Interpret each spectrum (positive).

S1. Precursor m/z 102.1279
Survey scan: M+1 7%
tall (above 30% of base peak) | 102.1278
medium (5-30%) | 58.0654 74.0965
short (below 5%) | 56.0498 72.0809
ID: Likely formula C6H15N ([M+H]+, ion C6H16N+). Likely class: Organonitrogen compounds. Elutes at 0.7 min. Collision energy 30.
Ranked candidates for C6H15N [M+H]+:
Triethylamine, CCN(CC)CC: 0.45
other: 0.55
Peak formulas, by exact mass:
58.0654 C3H8N+ (loss of C3H8)
72.0809 C4H10N+ (loss of C2H6)
74.0965 C4H12N+ (loss of C2H4)
102.1278 C6H16N+ precursor

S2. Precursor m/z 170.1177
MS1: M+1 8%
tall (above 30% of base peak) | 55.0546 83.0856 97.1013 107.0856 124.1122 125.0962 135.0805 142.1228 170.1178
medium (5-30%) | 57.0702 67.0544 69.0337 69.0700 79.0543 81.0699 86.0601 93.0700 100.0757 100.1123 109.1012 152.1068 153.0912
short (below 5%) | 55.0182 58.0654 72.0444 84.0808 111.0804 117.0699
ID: Ion formula C9H16NO2+; adduct and structure open. Elutes at 0.8 min. Collision energy 30.
Peak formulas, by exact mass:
55.0182 C3H3O+
55.0546 C4H7+
57.0702 C4H9+
67.0544 C5H7+
69.0337 C4H5O+
69.0700 C5H9+
79.0543 C6H7+ (loss of C3H9NO2)
81.0699 C6H9+ (loss of C3H7NO2)
83.0856 C6H11+ (loss of C3H5NO2)
86.0601 C4H8NO+ (loss of C5H8O)
93.0700 C7H9+ (loss of C2H7NO2)
97.1013 C7H13+ (loss of C2H3NO2)
100.0757 C5H10NO+ (loss of C4H6O)
100.1123 C6H14N+ (loss of C3H2O2)
107.0856 C8H11+ (loss of CH5NO2)
109.1012 C8H13+ (loss of CH3NO2)
111.0804 C7H11O+ (loss of C2H5NO)
117.0699 C9H9+ (loss of 2 H2O + NH3)
124.1122 C8H14N+ (loss of CH2O2)
125.0962 C8H13O+ (loss of CH3NO)
135.0805 C9H11O+ (loss of H2O + NH3)
142.1228 C8H16NO+ (loss of CO)
152.1068 C9H14NO+ (loss of H2O)
153.0912 C9H13O2+ (loss of NH3)
170.1178 C9H16NO2+ precursor

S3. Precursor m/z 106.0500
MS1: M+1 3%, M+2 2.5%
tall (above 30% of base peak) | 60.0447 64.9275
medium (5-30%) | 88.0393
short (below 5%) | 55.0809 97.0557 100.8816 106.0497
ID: Likely formula C3H7NO3 ([M+H]+, ion C3H8NO3+). Likely class: Carboxylic acids and derivatives. Elutes at 0.7 min. Collision energy 30.
Ranked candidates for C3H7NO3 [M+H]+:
SERINE, NC(CO)C(=O)O: 0.41
other: 0.59
Peak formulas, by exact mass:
60.0447 C2H6NO+ (loss of CH2O2)
88.0393 C3H6NO2+ (loss of H2O)
106.0497 C3H8NO3+ precursor

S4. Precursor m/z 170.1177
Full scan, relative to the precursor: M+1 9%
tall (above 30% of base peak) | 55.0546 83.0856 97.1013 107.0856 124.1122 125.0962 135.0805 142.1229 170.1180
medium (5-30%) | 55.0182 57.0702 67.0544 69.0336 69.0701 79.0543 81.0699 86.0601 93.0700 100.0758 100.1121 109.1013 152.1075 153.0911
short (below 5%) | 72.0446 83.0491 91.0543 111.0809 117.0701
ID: Ion formula C9H16NO2+; adduct and structure open. Elutes at 0.8 min. Collision energy 30.
Peak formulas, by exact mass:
55.0182 C3H3O+
55.0546 C4H7+
57.0702 C4H9+
67.0544 C5H7+
69.0336 C4H5O+
69.0701 C5H9+
79.0543 C6H7+ (loss of C3H9NO2)
81.0699 C6H9+ (loss of C3H7NO2)
83.0856 C6H11+ (loss of C3H5NO2)
86.0601 C4H8NO+ (loss of C5H8O)
93.0700 C7H9+ (loss of C2H7NO2)
97.1013 C7H13+ (loss of C2H3NO2)
100.0758 C5H10NO+ (loss of C4H6O)
100.1121 C6H14N+ (loss of C3H2O2)
107.0856 C8H11+ (loss of CH5NO2)
109.1013 C8H13+ (loss of CH3NO2)
111.0809 C7H11O+ (loss of C2H5NO)
117.0701 C9H9+ (loss of 2 H2O + NH3)
124.1122 C8H14N+ (loss of CH2O2)
125.0962 C8H13O+ (loss of CH3NO)
135.0805 C9H11O+ (loss of H2O + NH3)
142.1229 C8H16NO+ (loss of CO)
152.1075 C9H14NO+ (loss of H2O)
153.0911 C9H13O2+ (loss of NH3)
170.1180 C9H16NO2+ precursor

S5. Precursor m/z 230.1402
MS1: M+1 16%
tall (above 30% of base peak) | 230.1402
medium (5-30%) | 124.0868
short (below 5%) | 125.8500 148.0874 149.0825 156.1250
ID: Ion formula C12H16N5+; adduct and structure open. Elutes at 0.8 min. Collision energy 30.
Peak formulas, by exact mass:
124.0868 C6H10N3+
148.0874 C8H10N3+ (loss of C4H6N2)
149.0825 C7H9N4+ (loss of C5H7N)
230.1402 C12H16N5+ precursor

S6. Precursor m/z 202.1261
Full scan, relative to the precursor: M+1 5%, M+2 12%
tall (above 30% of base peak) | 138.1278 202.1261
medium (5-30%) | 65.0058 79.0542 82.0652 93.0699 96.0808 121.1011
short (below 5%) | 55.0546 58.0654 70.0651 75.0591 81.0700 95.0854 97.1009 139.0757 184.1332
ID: [M+H]+, C10H19NOS, CS(=O)CCCCCCCCC#N, 9-methanesulfinylnonanenitrile [level 2]. Belongs to Organosulfur compounds > Sulfoxides. Elutes at 0.8 min. Collision energy 30.
Peak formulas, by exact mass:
79.0542 C6H7+
81.0700 C6H9+
82.0652 C5H8N+
93.0699 C7H9+
95.0854 C7H11+
96.0808 C6H10N+
121.1011 C9H13+ (loss of CH7NOS)
138.1278 C9H16N+ (loss of CH4OS)
202.1261 C10H20NOS+ precursor

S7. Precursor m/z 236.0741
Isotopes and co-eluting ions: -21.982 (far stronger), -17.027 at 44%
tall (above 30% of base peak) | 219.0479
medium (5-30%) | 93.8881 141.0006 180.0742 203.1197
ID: Ion formula C12H14NO2S+; adduct and structure open. Elutes at 0.7 min. Collision energy 30.
Peak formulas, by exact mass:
141.0006 C6H5O2S+ (loss of C6H9N)
219.0479 C12H11O2S+ (loss of NH3)

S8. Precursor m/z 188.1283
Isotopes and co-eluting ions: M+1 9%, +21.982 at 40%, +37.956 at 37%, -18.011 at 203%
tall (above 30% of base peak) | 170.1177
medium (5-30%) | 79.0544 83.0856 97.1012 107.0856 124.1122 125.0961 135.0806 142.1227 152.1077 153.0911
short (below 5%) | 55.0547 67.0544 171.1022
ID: Level 3: related to the [M+H]+ ion of Azelaic acid, O=C(O)CCCCCCCC(=O)O, with +HN -O (-0.9840 Da). 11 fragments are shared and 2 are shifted. That gives C9H17NO3 ([M+H]+). The scaffold is a hypothesis. Elutes at 0.8 min. Collision energy 30.
Peak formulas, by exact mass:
55.0547 C4H7+
67.0544 C5H7+
79.0544 C6H7+
83.0856 C6H11+
97.1012 C7H13+ (loss of C2H5NO3)
107.0856 C8H11+ (loss of CH7NO3)
124.1122 C8H14N+ (loss of CH2O2 + H2O)
125.0961 C8H13O+ (loss of CH5NO2)
135.0806 C9H11O+ (loss of 2 H2O + NH3)
142.1227 C8H16NO+ (loss of CH2O2)
152.1077 C9H14NO+ (loss of 2 H2O)
153.0911 C9H13O2+ (loss of H2O + NH3)
170.1177 C9H16NO2+ (loss of H2O)
171.1022 C9H15O3+ (loss of NH3)

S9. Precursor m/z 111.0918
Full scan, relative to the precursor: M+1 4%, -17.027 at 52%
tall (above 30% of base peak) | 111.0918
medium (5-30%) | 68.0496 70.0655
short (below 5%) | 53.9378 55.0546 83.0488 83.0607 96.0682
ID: Ion formula C6H11N2+; adduct and structure open. Elutes at 0.8 min. Collision energy 30.
Peak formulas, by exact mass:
55.0546 C4H7+ (loss of C2H4N2)
68.0496 C4H6N+ (loss of C2H5N)
70.0655 C4H8N+ (loss of C2H3N)
83.0607 C4H7N2+ (loss of C2H4)
111.0918 C6H11N2+ precursor

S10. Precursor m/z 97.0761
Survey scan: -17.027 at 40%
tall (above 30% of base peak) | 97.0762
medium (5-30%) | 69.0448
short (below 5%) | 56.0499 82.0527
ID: Ion formula C5H9N2+; adduct and structure open. Elutes at 0.8 min. Collision energy 30.
Peak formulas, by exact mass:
56.0499 C3H6N+ (loss of C2H3N)
69.0448 C3H5N2+ (loss of C2H4)
97.0762 C5H9N2+ precursor

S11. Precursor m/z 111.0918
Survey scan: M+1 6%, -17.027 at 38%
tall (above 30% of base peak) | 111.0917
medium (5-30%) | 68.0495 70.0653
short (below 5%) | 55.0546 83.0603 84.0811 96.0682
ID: Ion formula C6H11N2+; adduct and structure open. Elutes at 0.8 min. Collision energy 30.
Peak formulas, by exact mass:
55.0546 C4H7+ (loss of C2H4N2)
68.0495 C4H6N+ (loss of C2H5N)
70.0653 C4H8N+ (loss of C2H3N)
83.0603 C4H7N2+ (loss of C2H4)
84.0811 C5H10N+ (loss of HCN)
111.0917 C6H11N2+ precursor

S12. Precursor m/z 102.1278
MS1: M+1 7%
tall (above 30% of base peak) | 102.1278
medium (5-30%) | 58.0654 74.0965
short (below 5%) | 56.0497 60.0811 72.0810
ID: Likely formula C6H15N ([M+H]+, ion C6H16N+). Likely class: Organonitrogen compounds. Elutes at 0.8 min. Collision energy 30.
Ranked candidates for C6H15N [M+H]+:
Triethylamine, CCN(CC)CC: 0.45
other: 0.55
Peak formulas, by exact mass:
58.0654 C3H8N+ (loss of C3H8)
72.0810 C4H10N+ (loss of C2H6)
74.0965 C4H12N+ (loss of C2H4)
102.1278 C6H16N+ precursor

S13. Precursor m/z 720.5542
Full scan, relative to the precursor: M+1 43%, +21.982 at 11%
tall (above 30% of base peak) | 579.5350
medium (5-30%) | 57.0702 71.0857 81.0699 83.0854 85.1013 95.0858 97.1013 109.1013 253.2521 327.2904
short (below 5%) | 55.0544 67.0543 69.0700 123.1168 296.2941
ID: [M+H]+ of PE 34:0, C39H78NO8P (rule-based lipid annotation). Elutes at 0.8 min. Collision energy 30.
Peak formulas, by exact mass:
57.0702 C4H9+
71.0857 C5H11+
81.0699 C6H9+
83.0854 C6H11+
85.1013 C6H13+
95.0858 C7H11+
97.1013 C7H13+
109.1013 C8H13+
253.2521 C17H33O+
327.2904 C20H39O3+
579.5350 C37H71O4+

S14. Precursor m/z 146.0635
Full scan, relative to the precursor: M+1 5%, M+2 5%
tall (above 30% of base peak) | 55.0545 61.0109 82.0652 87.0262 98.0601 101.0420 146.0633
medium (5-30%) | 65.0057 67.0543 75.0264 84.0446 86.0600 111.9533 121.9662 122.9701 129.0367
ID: Ion formula C6H12NOS+; adduct and structure open. Likely class: Sulfoxides. Elutes at 0.8 min. Collision energy 30.
Peak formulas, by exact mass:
55.0545 C4H7+ (loss of C2H5NOS)
61.0109 C2H5S+ (loss of C4H7NO)
65.0057 CH5OS+ (loss of C5H7N)
67.0543 C5H7+ (loss of CH5NOS)
75.0264 C3H7S+ (loss of C3H5NO)
82.0652 C5H8N+ (loss of CH4OS)
84.0446 C4H6NO+ (loss of C2H6S)
86.0600 C4H8NO+ (loss of C2H4S)
87.0262 C4H7S+ (loss of C2H5NO)
98.0601 C5H8NO+ (loss of CH4S)
101.0420 C5H9S+ (loss of CH3NO)
129.0367 C6H9OS+ (loss of NH3)
146.0633 C6H12NOS+ precursor

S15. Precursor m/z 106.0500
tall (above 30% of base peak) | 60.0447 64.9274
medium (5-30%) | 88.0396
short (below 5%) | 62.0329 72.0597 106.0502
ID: Likely formula C3H7NO3 ([M+H]+, ion C3H8NO3+). Likely class: Carboxylic acids and derivatives. Elutes at 0.8 min. Collision energy 30.
Ranked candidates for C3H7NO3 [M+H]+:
SERINE, NC(CO)C(=O)O: 0.41
other: 0.59
Peak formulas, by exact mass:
60.0447 C2H6NO+ (loss of CH2O2)
88.0396 C3H6NO2+ (loss of H2O)
106.0502 C3H8NO3+ precursor

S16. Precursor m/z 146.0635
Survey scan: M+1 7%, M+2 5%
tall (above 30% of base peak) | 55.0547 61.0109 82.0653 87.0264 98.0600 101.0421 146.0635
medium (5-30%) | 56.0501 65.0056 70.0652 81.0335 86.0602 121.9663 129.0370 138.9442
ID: Ion formula C6H12NOS+; adduct and structure open. Likely class: Sulfoxides. Elutes at 0.9 min. Collision energy 30.
Peak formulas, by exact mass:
55.0547 C4H7+ (loss of C2H5NOS)
56.0501 C3H6N+ (loss of C3H6OS)
61.0109 C2H5S+ (loss of C4H7NO)
65.0056 CH5OS+ (loss of C5H7N)
70.0652 C4H8N+ (loss of C2H4OS)
81.0335 C5H5O+ (loss of CH7NS)
82.0653 C5H8N+ (loss of CH4OS)
86.0602 C4H8NO+ (loss of C2H4S)
87.0264 C4H7S+ (loss of C2H5NO)
98.0600 C5H8NO+ (loss of CH4S)
101.0421 C5H9S+ (loss of CH3NO)
129.0370 C6H9OS+ (loss of NH3)
146.0635 C6H12NOS+ precursor

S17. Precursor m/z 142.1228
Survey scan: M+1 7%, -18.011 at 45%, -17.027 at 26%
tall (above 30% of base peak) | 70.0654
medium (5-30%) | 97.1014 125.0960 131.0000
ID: Ion formula C8H16NO+; adduct and structure open. Elutes at 0.8 min. Collision energy 30.
Peak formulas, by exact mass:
70.0654 C4H8N+ (loss of C4H8O)
97.1014 C7H13+ (loss of CH3NO)
125.0960 C8H13O+ (loss of NH3)

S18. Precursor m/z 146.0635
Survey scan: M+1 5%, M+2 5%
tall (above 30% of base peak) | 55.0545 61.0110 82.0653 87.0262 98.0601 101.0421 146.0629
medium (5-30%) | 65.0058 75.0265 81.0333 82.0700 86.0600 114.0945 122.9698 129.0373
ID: Ion formula C6H12NOS+; adduct and structure open. Likely class: Sulfoxides. Elutes at 0.7 min. Collision energy 30.
Peak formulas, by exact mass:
55.0545 C4H7+ (loss of C2H5NOS)
61.0110 C2H5S+ (loss of C4H7NO)
65.0058 CH5OS+ (loss of C5H7N)
75.0265 C3H7S+ (loss of C3H5NO)
81.0333 C5H5O+ (loss of CH7NS)
82.0653 C5H8N+ (loss of CH4OS)
86.0600 C4H8NO+ (loss of C2H4S)
87.0262 C4H7S+ (loss of C2H5NO)
98.0601 C5H8NO+ (loss of CH4S)
101.0421 C5H9S+ (loss of CH3NO)
129.0373 C6H9OS+ (loss of NH3)
146.0629 C6H12NOS+ precursor

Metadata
Species: Arabidopsis thaliana
Acquired on: Thermo Q Exactive HF hybrid Orbitrap
Run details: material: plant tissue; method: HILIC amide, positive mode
Project: Arabidopsis Nit1 knockout metabolomics
Repository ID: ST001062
